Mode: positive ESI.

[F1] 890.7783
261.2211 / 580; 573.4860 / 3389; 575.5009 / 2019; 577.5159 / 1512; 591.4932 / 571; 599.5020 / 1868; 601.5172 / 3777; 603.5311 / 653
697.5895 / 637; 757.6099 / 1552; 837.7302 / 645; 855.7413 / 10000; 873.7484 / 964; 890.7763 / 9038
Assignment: Assigned ions: 873.7484 C55H101O7+, 855.7413 C55H99O6+, 601.5172 C39H69O4+, 577.5159 C37H69O4+, 575.5009 C37H67O4+, 573.4860 C37H65O4+. Likely formula C55H100O7 ([M+NH4]+, ion C55H104NO7+). Confidence 0.97. RT = 559 s

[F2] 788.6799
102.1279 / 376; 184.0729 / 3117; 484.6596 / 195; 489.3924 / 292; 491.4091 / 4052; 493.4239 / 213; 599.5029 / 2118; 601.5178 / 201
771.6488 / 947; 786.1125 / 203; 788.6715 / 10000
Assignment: triacylglycerol; TG 46:4; C49H86O6; [M+NH4]+. RT = 567 s

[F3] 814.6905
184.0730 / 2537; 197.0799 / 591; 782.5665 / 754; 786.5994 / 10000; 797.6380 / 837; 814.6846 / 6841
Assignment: No annotation. RT = 575 s

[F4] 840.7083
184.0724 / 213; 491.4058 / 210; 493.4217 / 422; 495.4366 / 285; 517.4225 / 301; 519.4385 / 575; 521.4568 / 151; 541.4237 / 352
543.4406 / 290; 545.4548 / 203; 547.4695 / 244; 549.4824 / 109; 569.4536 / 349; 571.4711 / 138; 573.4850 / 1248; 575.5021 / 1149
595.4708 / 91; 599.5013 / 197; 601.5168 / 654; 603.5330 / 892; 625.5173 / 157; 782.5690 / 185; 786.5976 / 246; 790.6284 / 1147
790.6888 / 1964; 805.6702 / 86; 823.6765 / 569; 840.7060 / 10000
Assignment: Composition C53H94NO6+; not identified further. Likely class: Glycerolipids. Confidence 0.98. RT = 585 s

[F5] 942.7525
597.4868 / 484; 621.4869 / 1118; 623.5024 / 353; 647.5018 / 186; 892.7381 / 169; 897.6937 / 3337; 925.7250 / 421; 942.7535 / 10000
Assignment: triacylglycerol; TG 58:11; C61H96O6; [M+NH4]+. RT = 590 s

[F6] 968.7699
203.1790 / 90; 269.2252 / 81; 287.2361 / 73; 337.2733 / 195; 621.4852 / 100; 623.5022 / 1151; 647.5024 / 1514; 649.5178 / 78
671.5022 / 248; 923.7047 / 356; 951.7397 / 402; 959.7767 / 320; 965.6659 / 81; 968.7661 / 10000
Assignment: Main product ions: 951.7397 C63H99O6+, 671.5022 C45H67O4+, 647.5024 C43H67O4+, 623.5022 C41H67O4+. Composition C63H102NO6+; not identified further. Confidence 1.00. RT = 595 s

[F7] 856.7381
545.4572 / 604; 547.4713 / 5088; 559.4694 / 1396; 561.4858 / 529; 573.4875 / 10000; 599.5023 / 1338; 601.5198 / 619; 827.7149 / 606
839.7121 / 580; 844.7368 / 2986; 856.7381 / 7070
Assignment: Peaks explained: 573.4875 C37H65O4+, 547.4713 C35H63O4+. Composition C54H98NO6+; not identified further. Likely class: Glycerolipids. Confidence 0.99. RT = 597 s

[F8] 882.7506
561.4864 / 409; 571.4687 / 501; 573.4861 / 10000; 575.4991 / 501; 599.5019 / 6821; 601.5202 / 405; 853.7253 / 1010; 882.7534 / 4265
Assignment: [M+NH4]+ of TG 53:6, C56H96O6 (rule-based lipid annotation). RT = 602 s

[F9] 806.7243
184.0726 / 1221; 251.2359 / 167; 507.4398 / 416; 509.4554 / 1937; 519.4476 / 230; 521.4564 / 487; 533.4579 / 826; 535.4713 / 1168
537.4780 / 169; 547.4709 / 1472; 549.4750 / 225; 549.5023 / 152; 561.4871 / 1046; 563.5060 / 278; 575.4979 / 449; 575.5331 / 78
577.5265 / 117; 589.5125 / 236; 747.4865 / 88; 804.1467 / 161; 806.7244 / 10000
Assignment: [M+NH4]+ of TG 47:2, C50H92O6 (rule-based lipid annotation). RT = 603 s

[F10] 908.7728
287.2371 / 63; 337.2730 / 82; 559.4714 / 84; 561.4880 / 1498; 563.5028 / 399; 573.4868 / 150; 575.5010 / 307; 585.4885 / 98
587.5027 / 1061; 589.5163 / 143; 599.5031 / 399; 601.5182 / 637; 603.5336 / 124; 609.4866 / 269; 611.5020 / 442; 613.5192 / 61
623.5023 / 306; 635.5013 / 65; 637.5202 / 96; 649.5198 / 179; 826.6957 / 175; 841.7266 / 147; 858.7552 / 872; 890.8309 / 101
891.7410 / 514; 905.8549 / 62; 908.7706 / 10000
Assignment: Peaks explained: 891.7410 C58H99O6+, 858.7552 C54H100NO6+, 611.5020 C40H67O4+, 601.5182 C39H69O4+, 587.5027 C38H67O4+, 561.4880 C36H65O4+. Composition C58H102NO6+; not identified further. Confidence 0.95. RT = 610 s

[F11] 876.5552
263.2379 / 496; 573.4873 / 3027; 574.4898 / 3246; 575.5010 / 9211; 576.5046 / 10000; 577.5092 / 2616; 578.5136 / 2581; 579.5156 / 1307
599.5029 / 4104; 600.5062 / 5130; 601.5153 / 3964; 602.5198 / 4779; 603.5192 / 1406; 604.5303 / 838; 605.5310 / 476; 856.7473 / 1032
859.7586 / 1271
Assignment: Formula only (level 4): ion C45H83NO13P+; adduct uncertain. RT = 616 s

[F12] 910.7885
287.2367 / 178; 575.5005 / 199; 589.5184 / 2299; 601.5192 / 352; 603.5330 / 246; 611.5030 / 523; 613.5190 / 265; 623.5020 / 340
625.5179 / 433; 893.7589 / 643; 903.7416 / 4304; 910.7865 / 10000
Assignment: [M+NH4]+ of TG 55:6, C58H100O6 (rule-based lipid annotation). Sum composition; the individual chains are not resolved. RT = 619 s

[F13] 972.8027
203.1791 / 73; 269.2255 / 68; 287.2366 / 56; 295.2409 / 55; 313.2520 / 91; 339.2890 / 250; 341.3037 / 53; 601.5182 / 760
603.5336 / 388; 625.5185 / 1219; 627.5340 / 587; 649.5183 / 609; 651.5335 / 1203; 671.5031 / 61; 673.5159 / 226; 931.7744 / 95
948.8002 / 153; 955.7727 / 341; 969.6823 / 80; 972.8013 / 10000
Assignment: Level 3: TG 60:10 | C63H102O6 | [M+NH4]+. RT = 620 s

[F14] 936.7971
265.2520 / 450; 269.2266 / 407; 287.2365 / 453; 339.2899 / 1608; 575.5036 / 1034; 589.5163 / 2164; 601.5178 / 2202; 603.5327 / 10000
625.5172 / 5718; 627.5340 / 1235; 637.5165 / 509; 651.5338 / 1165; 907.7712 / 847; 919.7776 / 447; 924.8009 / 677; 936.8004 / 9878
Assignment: triacylglycerol; TG 57:7; C60H102O6; [M+NH4]+. RT = 625 s

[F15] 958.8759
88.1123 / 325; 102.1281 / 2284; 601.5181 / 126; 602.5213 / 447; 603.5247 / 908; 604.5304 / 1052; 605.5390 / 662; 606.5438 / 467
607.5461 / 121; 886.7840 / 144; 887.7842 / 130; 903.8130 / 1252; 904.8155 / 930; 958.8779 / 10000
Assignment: Composition C61H116NO6+; not identified further. Likely class: Glycerolipids. Confidence 0.98. RT = 631 s

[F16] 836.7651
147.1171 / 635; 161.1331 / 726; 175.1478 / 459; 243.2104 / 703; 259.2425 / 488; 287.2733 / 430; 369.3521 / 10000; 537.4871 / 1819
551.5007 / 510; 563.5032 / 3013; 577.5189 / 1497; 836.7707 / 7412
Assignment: Assigned ions: 577.5189 C37H69O4+, 563.5032 C36H67O4+, 537.4871 C34H65O4+, 369.3521 C27H45+. [M+NH4]+ of TG 49:1, C52H98O6 (rule-based lipid annotation). RT = 632 s

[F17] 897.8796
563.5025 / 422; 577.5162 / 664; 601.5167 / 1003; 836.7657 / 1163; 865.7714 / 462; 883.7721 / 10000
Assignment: Unassigned. RT = 632 s

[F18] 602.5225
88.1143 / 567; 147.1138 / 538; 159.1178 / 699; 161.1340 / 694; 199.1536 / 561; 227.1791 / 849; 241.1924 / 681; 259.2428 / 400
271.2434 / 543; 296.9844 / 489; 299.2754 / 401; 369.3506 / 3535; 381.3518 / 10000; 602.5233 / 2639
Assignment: Unknown. RT = 634 s

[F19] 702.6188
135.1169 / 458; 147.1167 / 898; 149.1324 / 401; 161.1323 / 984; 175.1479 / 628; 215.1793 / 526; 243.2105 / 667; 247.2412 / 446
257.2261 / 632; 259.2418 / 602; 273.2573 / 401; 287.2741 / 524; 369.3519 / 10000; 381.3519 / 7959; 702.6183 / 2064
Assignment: [M+NH4]+ of CE 21:5, C48H76O2 (rule-based lipid annotation). RT = 635 s

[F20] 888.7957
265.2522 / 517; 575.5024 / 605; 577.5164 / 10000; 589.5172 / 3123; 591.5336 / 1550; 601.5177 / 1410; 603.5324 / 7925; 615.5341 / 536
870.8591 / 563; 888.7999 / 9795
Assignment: Composition C56H106NO6+; not identified further. Confidence 0.99. RT = 638 s

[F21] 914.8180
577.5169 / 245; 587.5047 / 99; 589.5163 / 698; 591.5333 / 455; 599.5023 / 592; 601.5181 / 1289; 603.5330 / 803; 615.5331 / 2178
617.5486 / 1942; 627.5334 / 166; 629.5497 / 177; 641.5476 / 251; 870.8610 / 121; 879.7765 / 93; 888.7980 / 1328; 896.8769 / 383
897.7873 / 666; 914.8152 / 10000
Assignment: Composition C58H108NO6+; not identified further. Confidence 1.00. RT = 638 s

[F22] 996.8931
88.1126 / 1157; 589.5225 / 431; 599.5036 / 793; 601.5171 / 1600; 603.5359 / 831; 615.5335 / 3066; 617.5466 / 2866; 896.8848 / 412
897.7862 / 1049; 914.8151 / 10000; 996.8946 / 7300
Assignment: Composition C64H118NO6+; not identified further. Confidence 0.90. RT = 639 s

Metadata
Sample origin: Mus musculus
Preparation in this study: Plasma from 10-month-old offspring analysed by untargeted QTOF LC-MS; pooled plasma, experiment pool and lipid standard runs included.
Sample metadata: time: 10 months; treatment: maternal Mediterranean high-fat diet, no BPA; material: plasma
Title: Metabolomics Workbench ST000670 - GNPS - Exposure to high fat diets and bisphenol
